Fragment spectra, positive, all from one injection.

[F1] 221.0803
69.033	29	C4H5O+ (loss of C8H8O3)
80.026	15	C5H4O+•
111.044	47	C6H7O2+ (loss of C6H6O2)
120.057	49	C8H8O+•
122.054	8
175.075	19	C11H11O2+ (loss of CH2O2)
178.122	9
193.085	11	C11H13O3+ (loss of CO)
203.069	10	C12H11O3+ (loss of H2O)
221.080	100	C12H13O4+ precursor
Call: The ion is C12H13O4+. tR 0.3 min.

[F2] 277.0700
84.960	19
203.070	42	C12H11O3+ (loss of C2H2O3)
231.065	100	C13H11O4+ (loss of CH2O2)
233.080	48	C13H13O4+ (loss of CO2)
253.037	33
255.070	19
259.059	98	C14H11O5+ (loss of H2O)
271.048	19
272.080	51
277.070	28	C14H13O6+ precursor
Call: The ion is C14H13O6+. tR 0.2 min.

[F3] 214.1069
57.070	10	C4H9+ (loss of C6H7NO4)
85.065	7	C5H9O+ (loss of C5H7NO3)
86.096	7	C5H12N+ (loss of C5H4O4)
172.096	100	C8H14NO3+ (loss of C2H2O)
173.100	4
214.107	18	C10H16NO4+ precursor
Call: Ion C10H16NO4+, likely [M+H]+ of C10H15NO4; structure open. tR 0.1 min.

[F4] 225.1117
69.070	22	C5H9+ (loss of C7H8O4)
81.070	27	C6H9+ (loss of C6H8O4)
95.085	35	C7H11+ (loss of C5H6O4)
109.101	27	C8H13+ (loss of C4H4O4)
119.085	23	C9H11+ (loss of C3H6O4)
123.044	100	C7H7O2+ (loss of C5H10O2)
137.096	23	C9H13O+ (loss of C3H4O3)
165.091	32	C10H13O2+ (loss of C2H4O2)
189.163	23
225.110	31	C12H17O4+ precursor
Call: Ion C12H17O4+, likely [M+H]+ of C12H16O4; structure open. tR 0.1 min.

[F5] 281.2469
57.070	41	C4H9+
69.070	100	C5H9+
81.070	62	C6H9+
83.085	95	C6H11+ (loss of C12H22O2)
95.085	57	C7H11+ (loss of C11H22O2)
97.101	92	C7H13+ (loss of C11H20O2)
109.101	45	C8H13+ (loss of C10H20O2)
111.117	40	C8H15+ (loss of C10H18O2)
133.101	41	C10H13+ (loss of C8H20O2)
245.226	49	C18H29+ (loss of 2 H2O)
Call: The ion is C18H33O2+. Likely class: Fatty Acyls. tR 0.2 min.

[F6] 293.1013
197.059	4	C13H9O2+ (loss of C2H8O4)
201.090	8	C13H13O2+ (loss of C2H4O4)
211.075	4	C14H11O2+ (loss of CH6O4)
213.090	5	C14H13O2+ (loss of CH4O4)
229.085	25	C14H13O3+ (loss of CH2O2 + H2O)
231.101	5	C14H15O3+ (loss of CH2O3)
239.070	7	C15H11O3+ (loss of 3 H2O)
257.080	100	C15H13O4+ (loss of 2 H2O)
258.084	9
275.091	31	C15H15O5+ (loss of H2O)
Call: [M+H]+, C15H16O6, COc1cc(O)c2c(c1)C1=CC(O)C(O)CC1(C)OC2=O, Altenuene [level 2]. Class: Organoheterocyclic compounds / Benzopyrans. tR 0.1 min.

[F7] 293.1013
131.019	6
143.019	9
152.024	6
173.029	6
201.090	7	C13H13O2+ (loss of C2H4O4)
229.086	24	C14H13O3+ (loss of CH2O2 + H2O)
239.070	6	C15H11O3+ (loss of 3 H2O)
257.080	100	C15H13O4+ (loss of 2 H2O)
258.084	8
275.091	32	C15H15O5+ (loss of H2O)
Call: [M+H]+ of C15H16O6. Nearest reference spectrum Altenuene, COc1cc(O)c2c(c1)C1=CC(O)C(O)CC1(C)OC2=O; the fit is partial, so an isomer is as likely. Compound class: Organoheterocyclic compounds > Benzopyrans. tR 0.2 min.

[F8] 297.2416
57.070	76	C4H9+
67.054	61	C5H7+
69.070	61	C5H9+
71.085	95	C5H11+
81.070	99	C6H9+
83.085	48	C6H11+
95.085	100	C7H11+
99.080	57	C6H11O+ (loss of C12H22O2)
109.101	60	C8H13+ (loss of C10H20O3)
279.231	61	C18H31O2+ (loss of H2O)
Call: The ion is C18H33O3+. tR 0.1 min.

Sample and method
Sample origin: Alternaria
Mass spectrometer: Q Exactive
Preparation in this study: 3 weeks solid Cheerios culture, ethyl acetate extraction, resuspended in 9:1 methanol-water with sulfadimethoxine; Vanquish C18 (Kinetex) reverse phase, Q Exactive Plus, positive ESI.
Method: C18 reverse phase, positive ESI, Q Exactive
Extract: ethyl acetate
Time: 3 weeks
Material: fungal culture extract
Study: Chemical and Genetic Fungal Diversity
